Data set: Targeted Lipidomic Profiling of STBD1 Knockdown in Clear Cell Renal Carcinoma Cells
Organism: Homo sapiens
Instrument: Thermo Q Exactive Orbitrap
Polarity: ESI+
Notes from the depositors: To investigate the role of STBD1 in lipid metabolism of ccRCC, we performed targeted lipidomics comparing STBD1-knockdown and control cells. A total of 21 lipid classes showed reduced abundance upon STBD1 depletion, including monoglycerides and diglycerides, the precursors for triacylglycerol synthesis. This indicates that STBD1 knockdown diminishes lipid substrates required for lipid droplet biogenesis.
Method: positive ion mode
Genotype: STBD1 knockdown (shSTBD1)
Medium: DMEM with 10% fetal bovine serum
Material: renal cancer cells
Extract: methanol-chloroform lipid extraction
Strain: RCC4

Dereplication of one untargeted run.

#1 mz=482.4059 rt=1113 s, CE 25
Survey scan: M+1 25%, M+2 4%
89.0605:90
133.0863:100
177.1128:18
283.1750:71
C25H56NO7+; most likely C25H52O7 as [M+NH4]+. No structure assigned. Class: Organooxygen compounds.
Ranked candidates for C25H52O7 [M+NH4]+: CCCCCCCCCCCCCOCCOCCOCCOCCOCCOCCO 0.28; CCCCCCCCCCCC(C)OCCOCCOCCOCCOCCOCCO (in silico) 0.06; something else 0.66

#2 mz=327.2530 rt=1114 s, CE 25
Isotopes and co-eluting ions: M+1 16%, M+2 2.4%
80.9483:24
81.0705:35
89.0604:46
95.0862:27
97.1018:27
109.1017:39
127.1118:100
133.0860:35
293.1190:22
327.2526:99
The ion is C19H35O4+.
Fragment ions: 81.0705 C6H9+; 95.0862 C7H11+; 97.1018 C7H13+; 109.1017 C8H13+; 127.1118 C8H15O+; 327.2526 C19H35O4+ (precursor)

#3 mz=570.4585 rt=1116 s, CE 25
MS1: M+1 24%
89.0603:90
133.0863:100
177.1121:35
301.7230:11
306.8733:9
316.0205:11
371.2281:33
C29H64NO9+; most likely C29H60O9 as [M+NH4]+. No structure assigned.
Ranked candidates for C29H60O9 [M+NH4]+: CCCCCCCCCCCC(C)OCCOCCOCCOCCOCCOCCOCCOCCO 0.26; CCCCCCCCCCCCCOCCOCCOCCOCCOCCOCCOCCOCCO 0.14; CCCCCCCCCCC(CC)OCCOCCOCCOCCOCCOCCOCCOCCO (in silico) 0.04; CCCCCCC(CCCCCC)OCCOCCOCCOCCOCCOCCOCCOCCO (in silico) 0.03; something else 0.53
Fragment ions: 89.0603 C4H9O2+; 133.0863 C6H13O3+; 177.1121 C8H17O4+

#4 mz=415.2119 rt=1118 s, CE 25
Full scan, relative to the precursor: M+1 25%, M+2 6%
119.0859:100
The ion is C24H31O6+.
Ranked candidates: Schizandrin, COc1cc2c(c(OC)c1OC)-c1c(cc(OC)c(OC)c1OC)CC(C)(O)C(C)C2 as [M+H-H2O]+ 0.30; Dimethyldibenzylidene sorbitol, Cc1ccc(C2OC3COC(c4ccc(C)c(C)c4)OC3C(C(O)CO)O2)cc1C as [M+H]+ 0.07; CCc1ccc(C2OC3COC(c4ccc(CC)cc4)OC3C(C(O)CO)O2)cc1 as [M+H]+ 0.05; something else 0.58
Fragment ions: 119.0859 C9H11+

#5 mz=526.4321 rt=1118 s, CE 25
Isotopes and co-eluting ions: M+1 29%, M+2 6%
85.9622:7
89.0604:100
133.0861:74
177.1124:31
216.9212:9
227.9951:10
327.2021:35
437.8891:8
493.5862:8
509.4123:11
C27H60NO8+; most likely C27H56O8 as [M+NH4]+. No structure assigned.
Ranked candidates for C27H56O8 [M+NH4]+: CCCCCCCCCCCCCOCCOCCOCCOCCOCCOCCOCCO 0.19; CCCCCCCCCCCC(C)OCCOCCOCCOCCOCCOCCOCCO (in silico) 0.10; something else 0.71
Fragment ions: 327.2021 C14H31O8+ loss of C13H29N

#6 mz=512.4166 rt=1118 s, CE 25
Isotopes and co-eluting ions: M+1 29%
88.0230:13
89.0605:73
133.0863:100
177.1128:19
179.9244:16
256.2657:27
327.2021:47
The ion is C26H58NO8+.
Fragment ions: 89.0605 C4H9O2+; 133.0863 C6H13O3+; 177.1128 C8H17O4+; 256.2657 C16H34NO+; 327.2021 C14H31O8+ loss of C12H27N

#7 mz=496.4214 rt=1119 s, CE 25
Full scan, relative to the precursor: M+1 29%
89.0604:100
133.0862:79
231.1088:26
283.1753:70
C26H58NO7+; most likely C26H54O7 as [M+NH4]+. No structure assigned. Class: Organooxygen compounds.
Ranked candidates for C26H54O7 [M+NH4]+: 3,6,9,12,15,18-Hexaoxadotriacontan-1-ol, CCCCCCCCCCCCCCOCCOCCOCCOCCOCCOCCO 0.30; CCCCCCCCCCCCC(C)OCCOCCOCCOCCOCCOCCO (in silico) 0.07; something else 0.63

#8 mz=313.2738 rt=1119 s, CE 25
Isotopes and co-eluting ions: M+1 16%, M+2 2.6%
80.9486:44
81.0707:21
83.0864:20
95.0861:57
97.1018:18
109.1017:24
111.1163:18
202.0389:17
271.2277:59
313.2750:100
The ion is C19H37O3+.
Fragment ions: 81.0707 C6H9+; 83.0864 C6H11+; 95.0861 C7H11+; 97.1018 C7H13+; 109.1017 C8H13+; 271.2277 C16H31O3+ loss of C3H6; 313.2750 C19H37O3+ (precursor)

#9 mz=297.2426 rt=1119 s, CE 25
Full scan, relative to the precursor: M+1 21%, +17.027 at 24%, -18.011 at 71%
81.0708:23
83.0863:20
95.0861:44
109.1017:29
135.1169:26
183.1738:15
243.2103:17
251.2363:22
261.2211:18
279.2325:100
The ion is C18H33O3+.
Fragment ions: 81.0708 C6H9+; 83.0863 C6H11+; 95.0861 C7H11+; 109.1017 C8H13+ loss of C10H20O3; 135.1169 C10H15+ loss of C8H18O3; 279.2325 C18H31O2+ loss of H2O

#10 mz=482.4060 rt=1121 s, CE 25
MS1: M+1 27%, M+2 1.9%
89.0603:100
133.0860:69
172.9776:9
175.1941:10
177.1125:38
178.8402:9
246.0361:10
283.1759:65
C25H56NO7+; most likely C25H52O7 as [M+NH4]+. No structure assigned. Class: Organooxygen compounds.
Ranked candidates for C25H52O7 [M+NH4]+: CCCCCCCCCCCCCOCCOCCOCCOCCOCCOCCO 0.28; CCCCCCCCCCCC(C)OCCOCCOCCOCCOCCOCCO (in silico) 0.06; something else 0.66
Fragment ions: 283.1759 C12H27O7+ loss of C13H29N

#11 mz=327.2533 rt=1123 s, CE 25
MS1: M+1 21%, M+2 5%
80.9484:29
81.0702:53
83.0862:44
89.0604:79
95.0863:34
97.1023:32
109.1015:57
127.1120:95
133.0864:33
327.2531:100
The ion is C19H35O4+.
Fragment ions: 81.0702 C6H9+; 83.0862 C6H11+; 95.0863 C7H11+; 97.1023 C7H13+; 109.1015 C8H13+; 127.1120 C8H15O+; 327.2531 C19H35O4+ (precursor)

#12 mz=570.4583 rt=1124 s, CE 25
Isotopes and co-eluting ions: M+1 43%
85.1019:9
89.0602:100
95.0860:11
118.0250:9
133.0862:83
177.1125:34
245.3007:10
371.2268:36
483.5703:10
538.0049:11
C29H64NO9+; most likely C29H60O9 as [M+NH4]+. No structure assigned.
Ranked candidates for C29H60O9 [M+NH4]+: CCCCCCCCCCCC(C)OCCOCCOCCOCCOCCOCCOCCOCCO 0.26; CCCCCCCCCCCCCOCCOCCOCCOCCOCCOCCOCCOCCO 0.14; CCCCCCCCCCC(CC)OCCOCCOCCOCCOCCOCCOCCOCCO (in silico) 0.04; CCCCCCC(CCCCCC)OCCOCCOCCOCCOCCOCCOCCOCCO (in silico) 0.03; something else 0.53
Fragment ions: 85.1019 C6H13+; 89.0602 C4H9O2+; 95.0860 C7H11+; 133.0862 C6H13O3+; 177.1125 C8H17O4+

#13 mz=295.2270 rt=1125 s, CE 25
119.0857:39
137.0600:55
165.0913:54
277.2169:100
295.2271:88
The ion is C18H31O3+.
Ranked candidates for C18H30O3 [M+H]+: OPC-8, CCC=CCC1C(=O)CCC1CCCCCCCC(=O)O 0.07; 5-(8-hydroxyundecyl)-2-methylbenzene-1,3-diol, CCCC(O)CCCCCCCc1cc(O)c(C)c(O)c1 0.03; something else 0.90
Fragment ions: 119.0857 C9H11+ loss of C9H20O3; 137.0600 C8H9O2+ loss of C10H22O; 165.0913 C10H13O2+ loss of C8H18O; 277.2169 C18H29O2+ loss of H2O; 295.2271 C18H31O3+ (precursor)

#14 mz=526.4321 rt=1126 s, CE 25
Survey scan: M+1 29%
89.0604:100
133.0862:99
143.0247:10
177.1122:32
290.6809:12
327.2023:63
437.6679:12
C27H60NO8+; most likely C27H56O8 as [M+NH4]+. No structure assigned.
Ranked candidates for C27H56O8 [M+NH4]+: CCCCCCCCCCCCCOCCOCCOCCOCCOCCOCCOCCO 0.19; CCCCCCCCCCCC(C)OCCOCCOCCOCCOCCOCCOCCO (in silico) 0.10; something else 0.71
Fragment ions: 327.2023 C14H31O8+ loss of C13H29N

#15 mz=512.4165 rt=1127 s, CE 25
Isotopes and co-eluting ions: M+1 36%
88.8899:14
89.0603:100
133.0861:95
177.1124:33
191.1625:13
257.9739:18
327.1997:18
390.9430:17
C26H58NO8+; most likely C26H54O8 as [M+NH4]+. No structure assigned.
Ranked candidates for C26H54O8 [M+NH4]+: Dodecylheptaglycol, CCCCCCCCCCCCOCCOCCOCCOCCOCCOCCOCCO 0.30; CCCCCCCCCCC(C)OCCOCCOCCOCCOCCOCCOCCO (in silico) 0.05; something else 0.65
Fragment ions: 89.0603 C4H9O2+; 133.0861 C6H13O3+; 177.1124 C8H17O4+

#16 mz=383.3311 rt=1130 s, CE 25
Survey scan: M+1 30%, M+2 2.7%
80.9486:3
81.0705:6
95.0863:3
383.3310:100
The ion is C27H43O+.
Ranked candidates: 3,5-cholestadien-7-one, CC(C)CCCC(C)C1CCC2C3C(=O)C=C4C=CCCC4(C)C3CCC12C as [M+H]+ 0.45; CC(C)CCCC(C)C1CCC2C3C(C=O)=C4C=CCCC4(C)C3CCC12C as [M+H]+ 0.13; CC(C)CCCC(C)C1CCC2C3C(O)C4OC45CC(O)CCC5(C)C3CCC12C as [M+H-2H2O]+ 0.06; something else 0.36
Fragment ions: 81.0705 C6H9+; 95.0863 C7H11+; 383.3310 C27H43O+ (precursor)

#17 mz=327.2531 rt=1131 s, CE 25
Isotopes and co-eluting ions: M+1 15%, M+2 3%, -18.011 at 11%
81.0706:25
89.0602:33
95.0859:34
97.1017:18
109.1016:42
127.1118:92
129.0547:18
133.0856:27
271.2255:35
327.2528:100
The ion is C19H35O4+.
Fragment ions: 81.0706 C6H9+; 95.0859 C7H11+; 97.1017 C7H13+; 109.1016 C8H13+; 127.1118 C8H15O+; 129.0547 C6H9O3+ loss of C13H26O; 327.2528 C19H35O4+ (precursor)

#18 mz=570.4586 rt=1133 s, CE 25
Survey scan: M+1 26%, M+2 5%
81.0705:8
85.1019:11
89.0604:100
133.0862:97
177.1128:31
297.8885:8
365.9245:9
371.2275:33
C29H64NO9+; most likely C29H60O9 as [M+NH4]+. No structure assigned. Class: Organooxygen compounds.
Ranked candidates for C29H60O9 [M+NH4]+: CCCCCCCCCCCC(C)OCCOCCOCCOCCOCCOCCOCCOCCO 0.26; CCCCCCCCCCCCCOCCOCCOCCOCCOCCOCCOCCOCCO 0.14; CCCCCCCCCCC(CC)OCCOCCOCCOCCOCCOCCOCCOCCO (in silico) 0.04; CCCCCCC(CCCCCC)OCCOCCOCCOCCOCCOCCOCCOCCO (in silico) 0.03; something else 0.53
Fragment ions: 81.0705 C6H9+; 85.1019 C6H13+; 89.0604 C4H9O2+; 133.0862 C6H13O3+; 177.1128 C8H17O4+

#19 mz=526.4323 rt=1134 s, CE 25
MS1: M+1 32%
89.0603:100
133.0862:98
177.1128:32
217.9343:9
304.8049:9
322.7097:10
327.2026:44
C27H60NO8+; most likely C27H56O8 as [M+NH4]+. No structure assigned.
Ranked candidates for C27H56O8 [M+NH4]+: CCCCCCCCCCCCCOCCOCCOCCOCCOCCOCCOCCO 0.19; CCCCCCCCCCCC(C)OCCOCCOCCOCCOCCOCCOCCO (in silico) 0.10; something else 0.71
Fragment ions: 327.2026 C14H31O8+ loss of C13H29N

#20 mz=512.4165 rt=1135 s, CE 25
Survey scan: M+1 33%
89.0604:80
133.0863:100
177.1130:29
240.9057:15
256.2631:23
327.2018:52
C26H58NO8+; most likely C26H54O8 as [M+NH4]+. No structure assigned.
Ranked candidates for C26H54O8 [M+NH4]+: Dodecylheptaglycol, CCCCCCCCCCCCOCCOCCOCCOCCOCCOCCOCCO 0.30; CCCCCCCCCCC(C)OCCOCCOCCOCCOCCOCCOCCO (in silico) 0.05; something else 0.65
Fragment ions: 89.0604 C4H9O2+; 133.0863 C6H13O3+; 177.1130 C8H17O4+
